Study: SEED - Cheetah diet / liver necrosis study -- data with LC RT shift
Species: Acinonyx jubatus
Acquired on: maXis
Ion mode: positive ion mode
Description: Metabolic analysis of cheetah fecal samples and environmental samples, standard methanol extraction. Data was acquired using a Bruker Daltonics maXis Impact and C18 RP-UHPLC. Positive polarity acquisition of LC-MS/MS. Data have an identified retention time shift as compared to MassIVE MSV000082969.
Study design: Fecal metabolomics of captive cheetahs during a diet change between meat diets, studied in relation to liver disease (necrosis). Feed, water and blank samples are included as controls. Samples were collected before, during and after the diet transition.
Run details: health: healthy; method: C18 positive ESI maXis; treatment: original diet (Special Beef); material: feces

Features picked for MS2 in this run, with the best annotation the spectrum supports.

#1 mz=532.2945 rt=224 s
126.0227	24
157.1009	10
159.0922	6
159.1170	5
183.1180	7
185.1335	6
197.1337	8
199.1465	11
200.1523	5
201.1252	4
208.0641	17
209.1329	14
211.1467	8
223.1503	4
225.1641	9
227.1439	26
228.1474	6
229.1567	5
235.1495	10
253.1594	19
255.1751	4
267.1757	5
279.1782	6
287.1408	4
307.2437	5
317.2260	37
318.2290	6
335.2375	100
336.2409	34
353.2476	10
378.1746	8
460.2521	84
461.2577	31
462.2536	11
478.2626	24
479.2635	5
C26H46NO8S+; most likely C26H45NO8S as [M+H]+. No structure assigned. Estimated probability 0.99.
Assigned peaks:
- 126.0227: C2H8NO3S+
- 157.1009: C12H13+
- 159.1170: C12H15+
- 183.1180: C14H15+
- 185.1335: C14H17+
- 197.1337: C15H17+
- 208.0641: C7H14NO4S+
- 209.1329: C16H17+
- 225.1641: C17H21+
- 227.1439: C16H19O+
- 253.1594: C18H21O+
- 255.1751: C18H23O+
- 267.1757: C19H23O+
- 279.1782: C17H27OS+
- 307.2437: C23H31+
- 317.2260: C24H29+
- 335.2375: C24H31O+
- 353.2476: C24H33O2+
- 460.2521: C26H38NO4S+
- 478.2626: C26H40NO5S+
Possible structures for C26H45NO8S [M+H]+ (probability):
- CC(CCC(=O)NCCS(=O)(=O)O)C1CCC2(O)C3C(O)CC4CC(O)CC(O)C4(C)C3CCC12C 4%
- CC(CCC(=O)NCCS(=O)(=O)O)C1CCC2C3C(O)C(O)C4CC(O)CCC4(C)C3CC(O)C12C (in silico) 3%
- CC(CCC(=O)NCCS(=O)(=O)O)C1CCC2C3C(O)CC4CC(O)CC(O)C4(C)C3CC(O)C12C (in silico) 3%
- none of these 90%

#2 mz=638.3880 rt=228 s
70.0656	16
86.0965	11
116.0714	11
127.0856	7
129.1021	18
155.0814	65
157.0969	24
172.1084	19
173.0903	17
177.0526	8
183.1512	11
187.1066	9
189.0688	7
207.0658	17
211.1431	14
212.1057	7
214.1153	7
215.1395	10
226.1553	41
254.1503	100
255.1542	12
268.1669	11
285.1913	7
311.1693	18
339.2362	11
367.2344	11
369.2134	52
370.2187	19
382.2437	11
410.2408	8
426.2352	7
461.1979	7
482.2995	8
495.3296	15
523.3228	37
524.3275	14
C30H52N7O8+; most likely C30H51N7O8 as [M+H]+. No structure assigned. Estimated probability 0.97.
Assigned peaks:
- 70.0656: C4H8N+
- 86.0965: C5H12N+
- 116.0714: C5H10NO2+
- 129.1021: C6H13N2O+
- 155.0814: C7H11N2O2+
- 157.0969: C7H13N2O2+
- 172.1084: C7H14N3O2+
- 177.0526: C6H5N6O+
- 207.0658: C11H11O4+
- 211.1431: C9H17N5O+•
- 215.1395: C10H19N2O3+
- 226.1553: C11H20N3O2+
- 254.1503: C12H20N3O3+
- 268.1669: C13H22N3O3+
- 339.2362: C12H31N6O5+
- 369.2134: C17H29N4O5+
- 382.2437: C17H36NO8+
- 410.2408: C19H32N5O5+
- 426.2352: C19H32N5O6+
- 495.3296: C24H43N6O5+
- 523.3228: C25H43N6O6+

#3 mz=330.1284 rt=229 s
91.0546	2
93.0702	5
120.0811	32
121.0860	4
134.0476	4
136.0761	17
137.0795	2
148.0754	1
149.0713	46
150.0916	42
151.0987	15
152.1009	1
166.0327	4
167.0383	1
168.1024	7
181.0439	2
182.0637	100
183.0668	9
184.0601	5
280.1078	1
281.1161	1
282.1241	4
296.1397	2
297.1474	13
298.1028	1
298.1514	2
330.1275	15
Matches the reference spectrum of Ufiprazole. Formula C17H19N3O2S, ion [M+H]+, structure COc1ccc2nc(SCc3ncc(C)c(OC)c3C)[nH]c2c1.
Assigned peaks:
- 91.0546: C7H7+
- 93.0702: C7H9+
- 120.0811: C8H10N+
- 136.0761: C8H10NO+ from *c1ncc(C)c(OC)c1C
- 148.0754: C9H10NO+
- 149.0713: C8H9N2O+ from *c1nc2ccc(OC)cc2[nH]1
- 150.0916: C9H12NO+ from *Cc1ncc(C)c(OC)c1C
- 151.0987: C9H13NO+•
- 166.0327: C8H8NOS+
- 168.1024: C9H14NO2+
- 181.0439: C8H9N2OS+ from *Sc1nc2ccc(OC)cc2[nH]1
- 182.0637: C9H12NOS+ from *SCc1ncc(C)c(OC)c1C
- 282.1241: C16H16N3O2+
- 296.1397: C17H18N3O2+
- 297.1474: C17H19N3O2+•
- 330.1275: C17H20N3O2S+ (precursor)

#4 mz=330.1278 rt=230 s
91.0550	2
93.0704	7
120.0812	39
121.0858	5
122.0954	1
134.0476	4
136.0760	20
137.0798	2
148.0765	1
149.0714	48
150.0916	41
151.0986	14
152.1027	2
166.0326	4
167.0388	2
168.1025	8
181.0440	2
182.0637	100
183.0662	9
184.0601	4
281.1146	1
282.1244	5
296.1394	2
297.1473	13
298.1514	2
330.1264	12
[M+H]+, C17H19N3O2S, COc1ccc2nc(SCc3ncc(C)c(OC)c3C)[nH]c2c1, Ufiprazole [level 2].
Assigned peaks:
- 91.0550: C7H7+
- 93.0704: C7H9+
- 120.0812: C8H10N+
- 136.0760: C8H10NO+ from *c1ncc(C)c(OC)c1C
- 148.0765: C9H10NO+
- 149.0714: C8H9N2O+ from *c1nc2ccc(OC)cc2[nH]1
- 150.0916: C9H12NO+ from *Cc1ncc(C)c(OC)c1C
- 151.0986: C9H13NO+•
- 166.0326: C8H8NOS+
- 168.1025: C9H14NO2+
- 181.0440: C8H9N2OS+ from *Sc1nc2ccc(OC)cc2[nH]1
- 182.0637: C9H12NOS+ from *SCc1ncc(C)c(OC)c1C
- 282.1244: C16H16N3O2+
- 296.1394: C17H18N3O2+
- 297.1473: C17H19N3O2+•
- 330.1264: C17H20N3O2S+ (precursor)

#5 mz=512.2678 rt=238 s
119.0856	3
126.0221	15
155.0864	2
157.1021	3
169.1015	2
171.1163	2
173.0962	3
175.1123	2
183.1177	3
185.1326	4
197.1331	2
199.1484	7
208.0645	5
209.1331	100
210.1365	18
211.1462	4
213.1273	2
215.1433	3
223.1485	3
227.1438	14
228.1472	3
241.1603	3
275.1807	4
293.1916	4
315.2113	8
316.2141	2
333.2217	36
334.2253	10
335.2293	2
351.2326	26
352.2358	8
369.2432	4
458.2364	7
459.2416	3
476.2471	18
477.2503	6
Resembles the [M+H]+ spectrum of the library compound (CC(CCC(=O)NCCS(=O)(=O)O)C1CCC2C3C(O)CC4CC(=O)CCC4(C)C3CC(O)C12C, m/z 514.2833); the precursor differs by -H2. Likely C26H41NO7S, observed as [M+H]+. The scaffold is a hypothesis.
Assigned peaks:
- 126.0221: C2H8NO3S+
- 155.0864: C12H11+
- 157.1021: C12H13+
- 169.1015: C13H13+
- 171.1163: C13H15+
- 183.1177: C14H15+
- 185.1326: C14H17+
- 197.1331: C15H17+
- 199.1484: C15H19+
- 208.0645: C7H14NO4S+
- 209.1331: C16H17+
- 223.1485: C17H19+
- 227.1438: C16H19O+
- 275.1807: C21H23+
- 315.2113: C24H27+
- 333.2217: C24H29O+
- 351.2326: C24H31O2+
- 458.2364: C26H36NO4S+
- 476.2471: C26H38NO5S+

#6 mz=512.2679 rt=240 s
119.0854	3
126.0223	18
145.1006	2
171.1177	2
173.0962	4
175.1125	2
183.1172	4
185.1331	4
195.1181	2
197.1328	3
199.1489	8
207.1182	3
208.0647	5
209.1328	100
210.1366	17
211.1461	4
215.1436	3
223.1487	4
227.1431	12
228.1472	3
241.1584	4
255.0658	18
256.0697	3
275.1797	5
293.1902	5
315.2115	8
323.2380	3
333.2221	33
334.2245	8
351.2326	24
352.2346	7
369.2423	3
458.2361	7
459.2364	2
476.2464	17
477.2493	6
C26H42NO7S+; most likely C26H41NO7S as [M+H]+. No structure assigned. Class: Steroids and steroid derivatives. Estimated probability 0.77.
Assigned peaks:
- 126.0223: C2H8NO3S+
- 199.1489: C15H19+
- 208.0647: C7H14NO4S+
- 209.1328: C16H17+
- 227.1431: C16H19O+
- 241.1584: C17H21O+
- 255.0658: C15H11O4+
- 275.1797: C21H23+
- 315.2115: C24H27+
- 333.2221: C24H29O+
- 351.2326: C24H31O2+
- 458.2361: C26H36NO4S+
- 476.2464: C26H38NO5S+
Possible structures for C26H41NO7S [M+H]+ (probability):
- CC(CCC(=O)NCCS(=O)(=O)O)C1CCC2C3C(O)CC4=CC(=O)CCC4(C)C3CC(O)C12C (in silico) 11%
- none of these 89%

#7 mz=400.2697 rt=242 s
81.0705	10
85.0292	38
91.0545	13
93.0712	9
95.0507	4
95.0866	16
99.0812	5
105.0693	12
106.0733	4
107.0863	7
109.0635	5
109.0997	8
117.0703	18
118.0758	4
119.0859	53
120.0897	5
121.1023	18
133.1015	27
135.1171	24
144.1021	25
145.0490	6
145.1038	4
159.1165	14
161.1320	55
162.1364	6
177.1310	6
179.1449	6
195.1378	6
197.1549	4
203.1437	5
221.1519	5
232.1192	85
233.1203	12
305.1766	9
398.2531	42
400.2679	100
Level 3: CAR 14:2;O2 | C21H37NO6 | [M+H]+. Only the carbons, unsaturation and extra oxygens of the chain are known.
Assigned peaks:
- 81.0705: C6H9+
- 85.0292: C4H5O2+
- 91.0545: C7H7+
- 95.0866: C7H11+
- 99.0812: C6H11O+
- 105.0693: C8H9+
- 107.0863: C8H11+
- 117.0703: C9H9+
- 119.0859: C9H11+
- 121.1023: C9H13+
- 133.1015: C10H13+
- 135.1171: C10H15+
- 144.1021: C7H14NO2+
- 145.0490: C6H9O4+
- 159.1165: C12H15+
- 161.1320: C12H17+
- 195.1378: C12H19O2+
- 197.1549: C12H21O2+
- 203.1437: C14H19O+
- 232.1192: C10H18NO5+
- 400.2679: C21H38NO6+ (precursor)

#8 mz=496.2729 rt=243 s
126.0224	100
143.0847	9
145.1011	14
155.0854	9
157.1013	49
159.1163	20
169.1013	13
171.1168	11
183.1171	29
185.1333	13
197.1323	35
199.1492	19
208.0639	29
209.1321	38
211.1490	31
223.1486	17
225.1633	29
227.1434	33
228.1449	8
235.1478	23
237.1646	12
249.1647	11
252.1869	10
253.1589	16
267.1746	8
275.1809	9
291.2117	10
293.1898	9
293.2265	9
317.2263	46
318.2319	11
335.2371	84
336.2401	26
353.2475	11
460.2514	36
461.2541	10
The ion is C26H42NO6S+. Estimated probability 1.00.
Assigned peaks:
- 126.0224: C2H8NO3S+
- 145.1011: C11H13+
- 155.0854: C12H11+
- 157.1013: C12H13+
- 159.1163: C12H15+
- 169.1013: C13H13+
- 171.1168: C13H15+
- 183.1171: C14H15+
- 185.1333: C14H17+
- 197.1323: C15H17+
- 199.1492: C15H19+
- 208.0639: C7H14NO4S+
- 209.1321: C16H17+
- 211.1490: C16H19+
- 223.1486: C17H19+
- 225.1633: C17H21+
- 227.1434: C16H19O+
- 235.1478: C18H19+
- 237.1646: C18H21+
- 249.1647: C19H21+
- 253.1589: C18H21O+
- 267.1746: C19H23O+
- 293.2265: C22H29+
- 317.2263: C24H29+
- 335.2371: C24H31O+
- 353.2475: C24H33O2+
- 460.2514: C26H38NO4S+

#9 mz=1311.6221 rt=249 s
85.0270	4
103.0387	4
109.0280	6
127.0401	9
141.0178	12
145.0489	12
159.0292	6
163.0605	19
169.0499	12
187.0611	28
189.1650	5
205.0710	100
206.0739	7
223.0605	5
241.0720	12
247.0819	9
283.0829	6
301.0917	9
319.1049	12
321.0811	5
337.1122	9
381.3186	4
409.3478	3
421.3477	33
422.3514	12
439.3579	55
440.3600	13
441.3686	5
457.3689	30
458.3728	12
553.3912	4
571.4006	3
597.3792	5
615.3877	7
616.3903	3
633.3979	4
The ion is C61H99O30+. Estimated probability 0.98.
Assigned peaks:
- 103.0387: C4H7O3+
- 109.0280: C6H5O2+
- 127.0401: C6H7O3+
- 141.0178: C6H5O4+
- 145.0489: C6H9O4+
- 159.0292: C6H7O5+
- 163.0605: C6H11O5+
- 169.0499: C8H9O4+
- 187.0611: C8H11O5+
- 189.1650: C14H21+
- 205.0710: C8H13O6+
- 223.0605: C11H11O5+
- 241.0720: C11H13O6+
- 247.0819: C10H15O7+
- 301.0917: C13H17O8+
- 321.0811: C12H17O10+
- 337.1122: C13H21O10+
- 421.3477: C30H45O+
- 439.3579: C30H47O2+
- 457.3689: C30H49O3+

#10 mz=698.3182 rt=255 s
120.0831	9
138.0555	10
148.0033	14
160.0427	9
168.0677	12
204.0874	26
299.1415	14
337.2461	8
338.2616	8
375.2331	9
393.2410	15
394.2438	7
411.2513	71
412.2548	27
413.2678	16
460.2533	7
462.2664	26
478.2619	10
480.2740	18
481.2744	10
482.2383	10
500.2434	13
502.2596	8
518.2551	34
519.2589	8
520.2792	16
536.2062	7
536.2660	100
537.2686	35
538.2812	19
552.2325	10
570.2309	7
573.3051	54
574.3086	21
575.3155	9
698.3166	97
C32H53NNaO12S+; most likely C32H53NO12S as [M+Na]+. No structure assigned. Class: Steroids and steroid derivatives. Estimated probability 0.92.
Assigned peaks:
- 138.0555: C7H8NO2+
- 160.0427: C6H10NO2S+
- 204.0874: C8H14NO5+
- 393.2410: C24H34NaO3+
- 411.2513: C24H36NaO4+
- 481.2744: C28H42NaO3S+
- 502.2596: C26H41NNaO5S+
- 518.2551: C26H41NNaO6S+
- 520.2792: C21H46NO11S+
- 536.2660: C26H43NNaO7S+
- 573.3051: C30H46NaO9+
- 698.3166: C32H53NNaO12S+ (precursor)

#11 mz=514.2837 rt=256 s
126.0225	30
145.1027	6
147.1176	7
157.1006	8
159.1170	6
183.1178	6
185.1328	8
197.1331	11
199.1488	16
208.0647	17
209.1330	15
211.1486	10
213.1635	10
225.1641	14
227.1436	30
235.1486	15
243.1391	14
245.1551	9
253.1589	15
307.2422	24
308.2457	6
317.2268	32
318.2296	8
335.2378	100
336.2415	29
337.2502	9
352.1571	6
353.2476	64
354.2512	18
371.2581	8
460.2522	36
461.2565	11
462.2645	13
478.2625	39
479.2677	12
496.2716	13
The ion is C26H44NO7S+. Estimated probability 1.00.
Assigned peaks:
- 126.0225: C2H8NO3S+
- 147.1176: C11H15+
- 157.1006: C12H13+
- 159.1170: C12H15+
- 183.1178: C14H15+
- 185.1328: C14H17+
- 197.1331: C15H17+
- 199.1488: C15H19+
- 208.0647: C7H14NO4S+
- 209.1330: C16H17+
- 211.1486: C16H19+
- 213.1635: C16H21+
- 225.1641: C17H21+
- 227.1436: C16H19O+
- 235.1486: C18H19+
- 243.1391: C16H19O2+
- 253.1589: C18H21O+
- 307.2422: C23H31+
- 317.2268: C24H29+
- 335.2378: C24H31O+
- 352.1571: C18H26NO4S+
- 353.2476: C24H33O2+
- 371.2581: C24H35O3+
- 460.2522: C26H38NO4S+
- 478.2625: C26H40NO5S+

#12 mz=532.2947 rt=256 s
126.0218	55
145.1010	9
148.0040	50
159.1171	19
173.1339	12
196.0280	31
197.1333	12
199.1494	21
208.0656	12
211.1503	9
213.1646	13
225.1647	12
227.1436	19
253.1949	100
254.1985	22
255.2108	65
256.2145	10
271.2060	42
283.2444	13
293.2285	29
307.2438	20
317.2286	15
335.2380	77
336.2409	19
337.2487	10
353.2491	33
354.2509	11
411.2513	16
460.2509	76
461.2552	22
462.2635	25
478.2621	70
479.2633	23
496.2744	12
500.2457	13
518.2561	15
C26H46NO8S+; most likely C26H45NO8S as [M+H]+. No structure assigned. Estimated probability 0.98.
Assigned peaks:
- 126.0218: C2H8NO3S+
- 145.1010: C11H13+
- 159.1171: C12H15+
- 196.0280: C5H10NO5S+
- 197.1333: C15H17+
- 199.1494: C15H19+
- 213.1646: C16H21+
- 225.1647: C17H21+
- 227.1436: C16H19O+
- 253.1949: C19H25+
- 255.2108: C19H27+
- 271.2060: C19H27O+
- 335.2380: C24H31O+
- 353.2491: C24H33O2+
- 460.2509: C26H38NO4S+
- 478.2621: C26H40NO5S+
- 496.2744: C26H42NO6S+
- 500.2457: C25H40O8S+•

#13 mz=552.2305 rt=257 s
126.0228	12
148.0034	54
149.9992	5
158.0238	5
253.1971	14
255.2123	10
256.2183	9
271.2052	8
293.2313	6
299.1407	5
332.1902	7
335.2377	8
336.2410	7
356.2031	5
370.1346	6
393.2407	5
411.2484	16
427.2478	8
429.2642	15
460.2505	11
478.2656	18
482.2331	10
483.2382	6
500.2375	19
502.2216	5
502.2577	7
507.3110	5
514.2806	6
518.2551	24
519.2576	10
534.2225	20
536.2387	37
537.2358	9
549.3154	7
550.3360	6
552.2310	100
Not annotated.

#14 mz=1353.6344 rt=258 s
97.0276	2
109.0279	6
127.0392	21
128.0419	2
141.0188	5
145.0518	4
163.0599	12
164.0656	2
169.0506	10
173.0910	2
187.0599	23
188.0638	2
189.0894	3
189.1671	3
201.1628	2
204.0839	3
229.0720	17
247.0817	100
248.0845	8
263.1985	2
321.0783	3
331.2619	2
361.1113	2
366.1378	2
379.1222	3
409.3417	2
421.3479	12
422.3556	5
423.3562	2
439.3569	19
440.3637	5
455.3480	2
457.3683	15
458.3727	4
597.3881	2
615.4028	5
The ion is C63H101O31+. Estimated probability 0.90.
Assigned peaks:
- 109.0279: C6H5O2+
- 127.0392: C6H7O3+
- 141.0188: C6H5O4+
- 163.0599: C6H11O5+
- 169.0506: C8H9O4+
- 187.0599: C8H11O5+
- 229.0720: C10H13O6+
- 247.0817: C10H15O7+
- 421.3479: C30H45O+
- 439.3569: C30H47O2+
- 457.3683: C30H49O3+

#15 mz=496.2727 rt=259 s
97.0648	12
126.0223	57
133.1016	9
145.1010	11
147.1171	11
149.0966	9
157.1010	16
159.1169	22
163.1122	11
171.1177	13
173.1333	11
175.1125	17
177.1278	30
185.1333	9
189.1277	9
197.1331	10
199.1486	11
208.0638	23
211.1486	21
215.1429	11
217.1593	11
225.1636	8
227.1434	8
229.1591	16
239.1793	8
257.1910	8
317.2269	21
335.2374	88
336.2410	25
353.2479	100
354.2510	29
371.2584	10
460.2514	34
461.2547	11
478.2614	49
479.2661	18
The ion is C26H42NO6S+. Estimated probability 1.00.
Assigned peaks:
- 97.0648: C6H9O+
- 126.0223: C2H8NO3S+
- 133.1016: C10H13+
- 145.1010: C11H13+
- 147.1171: C11H15+
- 149.0966: C10H13O+
- 157.1010: C12H13+
- 159.1169: C12H15+
- 163.1122: C11H15O+
- 171.1177: C13H15+
- 173.1333: C13H17+
- 175.1125: C12H15O+
- 177.1278: C12H17O+
- 185.1333: C14H17+
- 189.1277: C13H17O+
- 197.1331: C15H17+
- 199.1486: C15H19+
- 208.0638: C7H14NO4S+
- 211.1486: C16H19+
- 215.1429: C15H19O+
- 217.1593: C15H21O+
- 225.1636: C17H21+
- 227.1434: C16H19O+
- 229.1591: C16H21O+
- 239.1793: C18H23+
- 257.1910: C18H25O+
- 317.2269: C24H29+
- 335.2374: C24H31O+
- 353.2479: C24H33O2+
- 371.2584: C24H35O3+
- 460.2514: C26H38NO4S+
- 478.2614: C26H40NO5S+

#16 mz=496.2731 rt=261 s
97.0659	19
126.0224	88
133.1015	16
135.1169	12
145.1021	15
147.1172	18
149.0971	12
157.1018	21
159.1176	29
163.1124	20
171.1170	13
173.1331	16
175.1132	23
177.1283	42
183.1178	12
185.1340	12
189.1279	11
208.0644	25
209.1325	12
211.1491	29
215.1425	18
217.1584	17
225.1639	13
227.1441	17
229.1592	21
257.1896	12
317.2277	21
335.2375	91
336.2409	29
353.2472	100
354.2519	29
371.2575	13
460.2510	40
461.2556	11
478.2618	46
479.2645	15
The ion is C26H42NO6S+. Estimated probability 1.00.
Assigned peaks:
- 97.0659: C6H9O+
- 126.0224: C2H8NO3S+
- 133.1015: C10H13+
- 135.1169: C10H15+
- 145.1021: C11H13+
- 147.1172: C11H15+
- 149.0971: C10H13O+
- 157.1018: C12H13+
- 159.1176: C12H15+
- 163.1124: C11H15O+
- 171.1170: C13H15+
- 173.1331: C13H17+
- 177.1283: C12H17O+
- 183.1178: C14H15+
- 189.1279: C13H17O+
- 208.0644: C7H14NO4S+
- 209.1325: C16H17+
- 211.1491: C16H19+
- 215.1425: C15H19O+
- 217.1584: C15H21O+
- 225.1639: C17H21+
- 227.1441: C16H19O+
- 229.1592: C16H21O+
- 257.1896: C18H25O+
- 317.2277: C24H29+
- 335.2375: C24H31O+
- 353.2472: C24H33O2+
- 371.2575: C24H35O3+
- 460.2510: C26H38NO4S+
- 478.2618: C26H40NO5S+

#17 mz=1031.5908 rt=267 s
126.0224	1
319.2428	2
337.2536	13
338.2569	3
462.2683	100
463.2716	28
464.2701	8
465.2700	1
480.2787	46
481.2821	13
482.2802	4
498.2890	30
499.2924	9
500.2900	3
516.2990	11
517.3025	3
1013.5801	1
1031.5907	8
The ion is C52H91N2O14S2+. Estimated probability 1.00.
Assigned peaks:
- 462.2683: C26H40NO4S+
- 480.2787: C26H42NO5S+
- 498.2890: C26H44NO6S+
- 1031.5907: C52H91N2O14S2+ (precursor)

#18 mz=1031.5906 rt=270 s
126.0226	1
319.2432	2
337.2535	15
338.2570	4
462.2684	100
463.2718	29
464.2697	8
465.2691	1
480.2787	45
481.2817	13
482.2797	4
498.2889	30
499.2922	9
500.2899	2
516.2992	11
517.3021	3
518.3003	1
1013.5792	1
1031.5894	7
The ion is C52H91N2O14S2+. Estimated probability 1.00.
Assigned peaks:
- 462.2684: C26H40NO4S+
- 464.2697: C22H42NO7S+
- 480.2787: C26H42NO5S+
- 498.2889: C26H44NO6S+
- 1031.5894: C52H91N2O14S2+ (precursor)
